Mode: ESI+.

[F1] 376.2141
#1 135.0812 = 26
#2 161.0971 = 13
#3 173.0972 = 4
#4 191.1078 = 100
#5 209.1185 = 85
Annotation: [M+NH4]+, C21H26O5, C(O)C(O)COc1ccc(C(C)(C)c2ccc(OCC3CO3)cc2)cc1, Bisphenol A (2,3-dihydroxypropyl) glycidyl ether [level 2]. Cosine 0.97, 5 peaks. RT = 3.3 min.
Annotated peaks: 135.0812: C9H11O+; 161.0971: C11H13O+; 173.0972: C12H13O+; 191.1078: C12H15O2+ (*C(C)(C)c1ccc(OCC2CO2)cc1); 209.1185: C12H17O3+ (*C(C)(C)c1ccc(OCC(O)CO)cc1)

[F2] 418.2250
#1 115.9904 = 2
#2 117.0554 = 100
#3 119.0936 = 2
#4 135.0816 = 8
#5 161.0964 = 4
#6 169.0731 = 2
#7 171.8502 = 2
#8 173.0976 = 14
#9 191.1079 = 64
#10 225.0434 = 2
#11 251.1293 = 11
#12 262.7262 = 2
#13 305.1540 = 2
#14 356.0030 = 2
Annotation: Likely formula C23H28O6 ([M+NH4]+, ion C23H32NO6+). Class: Benzene and substituted derivatives. RT = 3.7 min.
Annotated peaks: 117.0554: C5H9O3+; 135.0816: C9H11O+; 161.0964: C11H13O+; 173.0976: C12H13O+; 191.1079: C12H15O2+; 251.1293: C14H19O4+
Structure candidates for C23H28O6 [M+NH4]+, most likely first: CC(=O)OCC(O)COc1ccc(C(C)(C)c2ccc(OCC3CO3)cc2)cc1 0.46; CC(=O)OC(CO)COc1ccc(C(C)(C)c2ccc(OCC3CO3)cc2)cc1 (in silico) 0.04; none of these 0.50

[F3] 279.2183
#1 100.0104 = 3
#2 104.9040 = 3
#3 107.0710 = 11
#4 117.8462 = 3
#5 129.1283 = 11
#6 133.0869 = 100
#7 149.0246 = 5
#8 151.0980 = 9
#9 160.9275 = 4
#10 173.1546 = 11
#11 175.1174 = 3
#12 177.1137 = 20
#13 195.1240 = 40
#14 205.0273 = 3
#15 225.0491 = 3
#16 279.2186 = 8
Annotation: Likely formula C14H30O5 ([M+H]+, ion C14H31O5+). Class: Organooxygen compounds. RT = 3.7 min.
Annotated peaks: 107.0710: C4H11O3+; 129.1283: C8H17O+; 133.0869: C6H13O3+; 151.0980: C6H15O4+; 173.1546: C10H21O2+; 177.1137: C8H17O4+; 195.1240: C8H19O5+; 279.2186: C14H31O5+ precursor
Structure candidates for C14H30O5 [M+H]+, most likely first: 2-[2-[2-(2-hexoxyethoxy)ethoxy]ethoxy]ethanol, CCCCCCOCCOCCOCCOCCO (in silico) 0.13; 2-[2-[2-[2-(3-methylpentoxy)ethoxy]ethoxy]ethoxy]ethanol, CCC(C)CCOCCOCCOCCOCCO 0.06; 2-[2-[2-[2-(4-methylpentoxy)ethoxy]ethoxy]ethoxy]ethanol, CC(C)CCCOCCOCCOCCOCCO 0.03; none of these 0.78

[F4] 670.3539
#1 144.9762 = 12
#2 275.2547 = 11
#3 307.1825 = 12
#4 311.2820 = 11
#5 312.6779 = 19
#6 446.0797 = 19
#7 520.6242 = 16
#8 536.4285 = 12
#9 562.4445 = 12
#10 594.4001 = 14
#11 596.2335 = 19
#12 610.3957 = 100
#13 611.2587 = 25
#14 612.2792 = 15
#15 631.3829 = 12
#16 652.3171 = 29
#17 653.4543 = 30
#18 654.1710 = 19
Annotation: Unknown. RT = 4.3 min

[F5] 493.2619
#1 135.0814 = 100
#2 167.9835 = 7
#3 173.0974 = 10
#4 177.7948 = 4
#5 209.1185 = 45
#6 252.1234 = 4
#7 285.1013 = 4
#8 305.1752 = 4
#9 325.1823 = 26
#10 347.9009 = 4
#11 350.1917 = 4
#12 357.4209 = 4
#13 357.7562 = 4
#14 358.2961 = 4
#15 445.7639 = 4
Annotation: Likely formula C30H36O6 ([M+H]+, ion C30H37O6+). Class: Benzene and substituted derivatives. RT = 4.4 min.
Annotated peaks: 135.0814: C9H11O+; 173.0974: C12H13O+; 209.1185: C12H17O3+; 325.1823: C21H25O3+
Structure candidates for C30H36O6 [M+H]+, most likely first: C=C(C)c1ccc(OCC(O)COc2ccc(C(C)(C)c3ccc(OCC(O)CO)cc3)cc2)cc1 (in silico) 0.18; none of these 0.82

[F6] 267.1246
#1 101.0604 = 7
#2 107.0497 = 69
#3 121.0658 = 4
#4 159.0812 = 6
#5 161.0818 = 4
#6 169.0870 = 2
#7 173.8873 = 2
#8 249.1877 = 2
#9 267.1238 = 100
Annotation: Composition C14H19O5+; not identified further. RT = 4.4 min.
Annotated peaks: 101.0604: C5H9O2+; 107.0497: C7H7O+; 121.0658: C8H9O+; 159.0812: C11H11O+; 161.0818: C7H13O4+; 267.1238: C14H19O5+ precursor

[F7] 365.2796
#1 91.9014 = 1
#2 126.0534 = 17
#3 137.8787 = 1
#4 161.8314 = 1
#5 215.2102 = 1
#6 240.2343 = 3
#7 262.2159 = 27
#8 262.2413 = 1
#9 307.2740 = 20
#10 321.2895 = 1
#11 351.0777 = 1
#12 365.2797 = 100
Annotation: [M+Na]+ of C19H38N2O3: Lauramidopropyl betaine, CCCCCCCCCCCC(=O)NCCC[N+](C)(C)CC(=O)[O-], or an isomer much like it. Class: Carboxylic acids and derivatives. RT = 4.7 min.
Annotated peaks: 126.0534: C4H9NNaO2+; 240.2343: C15H30NO+; 262.2159: C15H29NNaO+; 307.2740: C17H36N2NaO+; 321.2895: C18H38N2NaO+; 365.2797: C19H38N2NaO3+ precursor
Structure candidates for C19H38N2O3 [M+Na]+, most likely first: Lauramidopropyl betaine, CCCCCCCCCCCC(=O)NCCC[N+](C)(C)CC(=O)[O-] 0.93; none of these 0.07

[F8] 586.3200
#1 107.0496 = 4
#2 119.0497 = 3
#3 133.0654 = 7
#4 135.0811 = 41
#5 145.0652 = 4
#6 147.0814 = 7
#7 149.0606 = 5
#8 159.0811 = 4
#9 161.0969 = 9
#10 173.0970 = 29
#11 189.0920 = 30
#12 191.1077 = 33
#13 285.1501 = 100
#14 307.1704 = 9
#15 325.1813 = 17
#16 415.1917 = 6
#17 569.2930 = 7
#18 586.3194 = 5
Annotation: Composition C36H44NO6+; not identified further. Class: Benzene and substituted derivatives. RT = 6.3 min.
Annotated peaks: 133.0654: C9H9O+; 135.0811: C9H11O+; 145.0652: C10H9O+; 147.0814: C10H11O+; 149.0606: C9H9O2+; 159.0811: C11H11O+; 161.0969: C11H13O+; 173.0970: C12H13O+; 189.0920: C12H13O2+; 191.1077: C12H15O2+; 285.1501: C18H21O3+; 307.1704: C21H23O2+; 325.1813: C21H25O3+; 415.1917: C27H27O4+; 569.2930: C36H41O6+; 586.3194: C36H44NO6+ precursor

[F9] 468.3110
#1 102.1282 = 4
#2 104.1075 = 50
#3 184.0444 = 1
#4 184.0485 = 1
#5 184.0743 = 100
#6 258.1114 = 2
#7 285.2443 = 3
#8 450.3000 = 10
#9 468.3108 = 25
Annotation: [M+H]+ of LPC 14:0, C22H46NO7P (rule-based lipid annotation). The spectrum gives chain length, not branching or attachment site. RT = 6.3 min.
Annotated peaks: 104.1075: C5H14NO+; 184.0743: C5H15NO4P+; 450.3000: C22H45NO6P+; 468.3108: C22H47NO7P+ precursor

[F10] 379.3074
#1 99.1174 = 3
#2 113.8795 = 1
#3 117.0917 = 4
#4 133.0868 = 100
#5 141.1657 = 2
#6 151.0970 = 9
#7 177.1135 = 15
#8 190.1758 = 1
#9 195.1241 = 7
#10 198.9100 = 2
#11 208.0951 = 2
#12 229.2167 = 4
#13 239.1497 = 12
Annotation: Composition C20H43O6+; not identified further. Class: Organooxygen compounds. RT = 6.4 min.
Annotated peaks: 133.0868: C6H13O3+; 151.0970: C6H15O4+; 177.1135: C8H17O4+; 195.1241: C8H19O5+; 239.1497: C10H23O6+

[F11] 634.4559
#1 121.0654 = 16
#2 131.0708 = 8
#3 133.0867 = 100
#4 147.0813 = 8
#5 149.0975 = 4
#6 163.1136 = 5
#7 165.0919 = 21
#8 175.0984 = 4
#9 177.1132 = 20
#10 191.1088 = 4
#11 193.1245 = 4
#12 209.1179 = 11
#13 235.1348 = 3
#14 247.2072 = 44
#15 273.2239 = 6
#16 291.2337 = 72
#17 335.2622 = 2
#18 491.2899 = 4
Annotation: [M+NH4]+ of C33H60O10: Nonoxynol-9, CCCCCCCCCc1ccc(OCCOCCOCCOCCOCCOCCOCCOCCOCCO)cc1, or an isomer much like it. Class: Phenol ethers. RT = 6.8 min.
Annotated peaks: 121.0654: C8H9O+; 131.0708: C6H11O3+; 133.0867: C6H13O3+; 147.0813: C10H11O+; 149.0975: C10H13O+; 163.1136: C11H15O+; 165.0919: C10H13O2+; 177.1132: C8H17O4+; 209.1179: C12H17O3+; 247.2072: C17H27O+; 291.2337: C19H31O2+
Structure candidates for C33H60O10 [M+NH4]+, most likely first: Nonoxynol-9, CCCCCCCCCc1ccc(OCCOCCOCCOCCOCCOCCOCCOCCOCCO)cc1 0.38; CCC(C)CC(C)(CC)c1ccc(OCCOCCOCCOCCOCCOCCOCCOCCOCCO)cc1 0.06; CCC(C)CCC(CC)c1ccc(OCCOCCOCCOCCOCCOCCOCCOCCOCCO)cc1 0.05; CCCCCCC(C)(C)c1ccc(OCCOCCOCCOCCOCCOCCOCCOCCOCCO)cc1 0.04; none of these 0.47

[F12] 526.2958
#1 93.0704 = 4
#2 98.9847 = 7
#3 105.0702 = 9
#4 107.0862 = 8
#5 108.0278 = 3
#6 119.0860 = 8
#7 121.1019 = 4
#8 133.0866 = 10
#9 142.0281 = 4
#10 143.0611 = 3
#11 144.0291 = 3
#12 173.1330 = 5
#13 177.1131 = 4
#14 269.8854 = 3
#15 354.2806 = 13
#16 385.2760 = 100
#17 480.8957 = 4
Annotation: lysophosphatidylethanolamine; LPE 22:6; C27H44NO7P; [M+H]+. Double-bond position and branching are not determined. RT = 6.9 min.
Annotated peaks: 98.9847: H4O4P+; 105.0702: C8H9+; 107.0862: C8H11+; 119.0860: C9H11+; 121.1019: C9H13+; 142.0281: C2H9NO4P+; 173.1330: C13H17+; 354.2806: C24H36NO+; 385.2760: C25H37O3+

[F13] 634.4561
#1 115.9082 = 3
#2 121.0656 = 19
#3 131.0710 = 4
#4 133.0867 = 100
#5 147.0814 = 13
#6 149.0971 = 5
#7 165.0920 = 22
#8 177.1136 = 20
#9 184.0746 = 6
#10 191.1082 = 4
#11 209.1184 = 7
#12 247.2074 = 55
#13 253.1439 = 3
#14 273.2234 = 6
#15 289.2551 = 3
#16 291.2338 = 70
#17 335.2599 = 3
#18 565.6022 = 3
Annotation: [M+NH4]+ of C33H60O10: Nonoxynol-9, CCCCCCCCCc1ccc(OCCOCCOCCOCCOCCOCCOCCOCCOCCO)cc1, or an isomer much like it. Class: Phenol ethers. RT = 7.0 min.
Annotated peaks: 121.0656: C8H9O+; 131.0710: C6H11O3+; 133.0867: C6H13O3+; 147.0814: C10H11O+; 149.0971: C10H13O+; 165.0920: C10H13O2+; 177.1136: C8H17O4+; 209.1184: C12H17O3+; 247.2074: C17H27O+; 273.2234: C19H29O+; 291.2338: C19H31O2+
Structure candidates for C33H60O10 [M+NH4]+, most likely first: Nonoxynol-9, CCCCCCCCCc1ccc(OCCOCCOCCOCCOCCOCCOCCOCCOCCO)cc1 0.38; CCC(C)CC(C)(CC)c1ccc(OCCOCCOCCOCCOCCOCCOCCOCCOCCO)cc1 0.06; CCC(C)CCC(CC)c1ccc(OCCOCCOCCOCCOCCOCCOCCOCCOCCO)cc1 0.05; CCCCCCC(C)(C)c1ccc(OCCOCCOCCOCCOCCOCCOCCOCCOCCO)cc1 0.04; none of these 0.47

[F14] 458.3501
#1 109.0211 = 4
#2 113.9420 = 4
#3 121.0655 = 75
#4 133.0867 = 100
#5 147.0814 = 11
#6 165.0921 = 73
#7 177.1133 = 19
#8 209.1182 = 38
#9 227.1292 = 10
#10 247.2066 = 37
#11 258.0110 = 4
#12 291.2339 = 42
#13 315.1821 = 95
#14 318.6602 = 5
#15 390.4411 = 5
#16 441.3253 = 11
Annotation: Likely formula C25H44O6 ([M+NH4]+, ion C25H48NO6+). Class: Benzene and substituted derivatives. RT = 7.0 min.
Annotated peaks: 121.0655: C8H9O+; 147.0814: C10H11O+; 165.0921: C10H13O2+; 209.1182: C12H17O3+; 227.1292: C12H19O4+; 247.2066: C17H27O+; 315.1821: C16H27O6+
Structure candidates for C25H44O6 [M+NH4]+, most likely first: CCCCCCC(C)(C)c1ccc(OCCOCCOCCOCCOCCO)cc1 0.43; CCCCCCCCCc1ccc(OCCOCCOCCOCCOCCO)cc1 0.11; CCCCCC(C)(CC)c1ccc(OCCOCCOCCOCCOCCO)cc1 0.04; CCC(C)CCC(CC)c1ccc(OCCOCCOCCOCCOCCO)cc1 0.04; none of these 0.38

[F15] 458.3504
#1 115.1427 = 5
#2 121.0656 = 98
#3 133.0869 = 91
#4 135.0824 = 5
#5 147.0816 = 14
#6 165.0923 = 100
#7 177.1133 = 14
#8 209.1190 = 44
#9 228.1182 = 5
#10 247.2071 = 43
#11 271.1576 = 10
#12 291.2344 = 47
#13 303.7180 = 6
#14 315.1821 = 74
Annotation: Likely formula C25H44O6 ([M+NH4]+, ion C25H48NO6+). Class: Benzene and substituted derivatives. RT = 7.2 min.
Annotated peaks: 121.0656: C8H9O+; 147.0816: C10H11O+; 165.0923: C10H13O2+; 209.1190: C12H17O3+; 247.2071: C17H27O+; 315.1821: C16H27O6+
Structure candidates for C25H44O6 [M+NH4]+, most likely first: CCCCCCC(C)(C)c1ccc(OCCOCCOCCOCCOCCO)cc1 0.43; CCCCCCCCCc1ccc(OCCOCCOCCOCCOCCO)cc1 0.11; CCCCCC(C)(CC)c1ccc(OCCOCCOCCOCCOCCO)cc1 0.04; CCC(C)CCC(CC)c1ccc(OCCOCCOCCOCCOCCO)cc1 0.04; none of these 0.38

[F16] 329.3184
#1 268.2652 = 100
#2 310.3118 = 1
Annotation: Composition C19H41N2O2+; not identified further. RT = 7.3 min.
Annotated peaks: 268.2652: C17H34NO+
Structure candidates for C19H40N2O2 [M+H]+, most likely first: N,N-dimethyl-3-(tetradecanoylamino)propan-1-amine oxide, CCCCCCCCCCCCCC(=O)NCCC[N+](C)(C)[O-] 0.30; none of these 0.70

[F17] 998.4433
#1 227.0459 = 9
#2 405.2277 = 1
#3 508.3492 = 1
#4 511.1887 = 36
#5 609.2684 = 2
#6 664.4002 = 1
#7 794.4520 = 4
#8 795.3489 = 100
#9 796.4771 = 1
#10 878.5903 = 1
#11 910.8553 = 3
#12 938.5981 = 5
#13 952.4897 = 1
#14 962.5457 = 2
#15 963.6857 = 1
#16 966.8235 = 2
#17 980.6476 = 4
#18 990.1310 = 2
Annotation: Unknown. RT = 7.4 min

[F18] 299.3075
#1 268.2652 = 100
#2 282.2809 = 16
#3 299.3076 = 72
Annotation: Likely formula C18H38N2O ([M+H]+, ion C18H39N2O+). RT = 7.4 min.
Annotated peaks: 268.2652: C17H34NO+; 282.2809: C18H36NO+; 299.3076: C18H39N2O+ precursor
Structure candidates for C18H38N2O [M+H]+, most likely first: N-[3-(methylamino)propyl]tetradecanamide, CCCCCCCCCCCCCC(=O)NCCCNC 0.44; none of these 0.56

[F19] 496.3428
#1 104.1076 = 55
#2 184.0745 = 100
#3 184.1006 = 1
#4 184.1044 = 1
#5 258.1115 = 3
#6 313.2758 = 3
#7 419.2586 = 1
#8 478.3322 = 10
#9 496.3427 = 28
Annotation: Level 3: LPC 16:0 | C24H50NO7P | [M+H]+. Branching and the place of the chain on the backbone are not determined. RT = 7.6 min.
Annotated peaks: 104.1076: C5H14NO+; 184.0745: C5H15NO4P+; 478.3322: C24H49NO6P+; 496.3427: C24H51NO7P+ precursor

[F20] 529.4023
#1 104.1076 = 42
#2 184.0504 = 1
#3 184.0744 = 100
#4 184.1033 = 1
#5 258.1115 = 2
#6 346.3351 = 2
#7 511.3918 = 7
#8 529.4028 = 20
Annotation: Level 4: C32H53N2O4+. RT = 7.8 min.
Annotated peaks: 104.1076: C5H14NO+; 184.0744: C9H12O4+•; 511.3918: C32H51N2O3+; 529.4028: C32H53N2O4+ precursor

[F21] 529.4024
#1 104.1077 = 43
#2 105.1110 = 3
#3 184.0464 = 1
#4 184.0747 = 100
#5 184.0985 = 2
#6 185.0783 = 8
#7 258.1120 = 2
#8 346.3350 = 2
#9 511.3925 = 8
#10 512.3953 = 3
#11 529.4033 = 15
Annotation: Formula only (level 4): ion C32H53N2O4+; adduct uncertain. RT = 8.0 min.
Annotated peaks: 104.1077: C5H14NO+; 184.0747: C9H12O4+•; 511.3925: C32H51N2O3+; 529.4033: C32H53N2O4+ precursor

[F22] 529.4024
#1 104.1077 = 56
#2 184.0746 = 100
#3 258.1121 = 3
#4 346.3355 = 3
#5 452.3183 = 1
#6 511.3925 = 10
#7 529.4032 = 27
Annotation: Formula only (level 4): ion C32H53N2O4+; adduct uncertain. RT = 8.0 min.
Annotated peaks: 104.1077: C5H14NO+; 184.0746: C9H12O4+•; 511.3925: C32H51N2O3+; 529.4032: C32H53N2O4+ precursor

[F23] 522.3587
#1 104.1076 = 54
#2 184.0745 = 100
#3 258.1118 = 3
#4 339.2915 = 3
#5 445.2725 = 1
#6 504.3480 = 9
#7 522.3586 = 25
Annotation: lysophosphatidylcholine; LPC 18:1; C26H52NO7P; [M+H]+. Double-bond position and branching are not determined. RT = 8.1 min.
Annotated peaks: 104.1076: C5H14NO+; 184.0745: C5H15NO4P+; 504.3480: C26H51NO6P+; 522.3586: C26H53NO7P+ precursor

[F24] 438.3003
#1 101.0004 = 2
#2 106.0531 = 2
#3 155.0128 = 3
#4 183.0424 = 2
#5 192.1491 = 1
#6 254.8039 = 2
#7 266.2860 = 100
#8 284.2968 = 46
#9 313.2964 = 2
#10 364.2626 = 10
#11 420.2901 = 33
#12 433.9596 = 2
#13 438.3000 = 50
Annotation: Lipid LPE O-16:1 (C21H44NO6P, [M+H]+), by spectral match. Double-bond position and branching are not determined. Class: ether lysophosphatidylethanolamine. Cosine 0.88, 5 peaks. RT = 8.7 min.
Annotated peaks: 266.2860: C18H36N+; 284.2968: C18H38NO+; 364.2626: C18H39NO4P+; 420.2901: C21H43NO5P+; 438.3000: C21H45NO6P+ precursor

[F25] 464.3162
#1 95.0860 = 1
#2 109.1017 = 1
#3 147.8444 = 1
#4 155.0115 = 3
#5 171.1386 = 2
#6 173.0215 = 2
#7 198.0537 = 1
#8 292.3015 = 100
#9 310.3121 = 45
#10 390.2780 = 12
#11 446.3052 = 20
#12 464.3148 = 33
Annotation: [M+H]+ of LPE O-18:2, C23H46NO6P. RT = 8.9 min.
Annotated peaks: 292.3015: C20H38N+; 310.3121: C20H40NO+; 390.2780: C20H41NO4P+; 446.3052: C23H45NO5P+; 464.3148: C23H47NO6P+ precursor

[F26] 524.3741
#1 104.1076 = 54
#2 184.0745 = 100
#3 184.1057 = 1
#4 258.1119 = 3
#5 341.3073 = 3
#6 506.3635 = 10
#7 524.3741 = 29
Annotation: Fragments are those of a lysophosphatidylcholine. Mass fits LPC 18:0, C26H54NO7P, as [M+H]+. RT = 9.4 min.
Annotated peaks: 104.1076: C5H14NO+; 184.0745: C5H15NO4P+; 506.3635: C26H53NO6P+; 524.3741: C26H55NO7P+ precursor

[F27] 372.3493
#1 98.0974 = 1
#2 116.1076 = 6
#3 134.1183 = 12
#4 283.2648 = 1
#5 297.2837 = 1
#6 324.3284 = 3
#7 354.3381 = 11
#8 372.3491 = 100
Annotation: Likely formula C22H45NO3 ([M+H]+, ion C22H46NO3+). Class: Fatty Acyls. RT = 9.6 min.
Annotated peaks: 98.0974: C6H12N+; 116.1076: C6H14NO+; 134.1183: C6H16NO2+; 283.2648: C18H35O2+; 324.3284: C21H42NO+; 354.3381: C22H44NO2+; 372.3491: C22H46NO3+ precursor
Structure candidates for C22H45NO3 [M+H]+, most likely first: N,N-bis(2-hydroxypropyl)hexadecanamide, CCCCCCCCCCCCCCCC(=O)N(CC(C)O)CC(C)O 0.47; none of these 0.53

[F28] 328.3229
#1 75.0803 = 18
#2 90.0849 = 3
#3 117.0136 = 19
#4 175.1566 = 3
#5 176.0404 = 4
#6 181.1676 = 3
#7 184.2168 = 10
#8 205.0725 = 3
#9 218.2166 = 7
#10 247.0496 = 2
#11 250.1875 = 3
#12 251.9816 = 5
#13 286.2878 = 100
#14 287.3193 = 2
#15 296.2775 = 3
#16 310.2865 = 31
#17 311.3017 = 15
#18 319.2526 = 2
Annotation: Composition C20H42NO2+; not identified further. RT = 9.7 min.
Annotated peaks: 75.0803: C4H11O+

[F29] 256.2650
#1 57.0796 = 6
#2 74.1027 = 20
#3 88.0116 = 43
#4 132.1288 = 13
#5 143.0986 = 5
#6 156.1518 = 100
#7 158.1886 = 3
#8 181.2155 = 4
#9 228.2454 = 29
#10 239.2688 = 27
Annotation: Composition C16H34NO+; not identified further. RT = 9.7 min

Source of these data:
Sample origin: Homo sapiens
Mass spectrometer: LTQ Orbitrap Velos
Preparation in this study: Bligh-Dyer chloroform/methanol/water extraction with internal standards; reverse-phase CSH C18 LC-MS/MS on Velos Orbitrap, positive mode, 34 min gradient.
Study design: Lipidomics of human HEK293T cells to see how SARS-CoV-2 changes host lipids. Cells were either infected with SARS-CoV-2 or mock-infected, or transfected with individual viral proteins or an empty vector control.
Material: cells
Strain: HEK293T
Treatment: viral protein E plasmid
Time: 48 h
Title: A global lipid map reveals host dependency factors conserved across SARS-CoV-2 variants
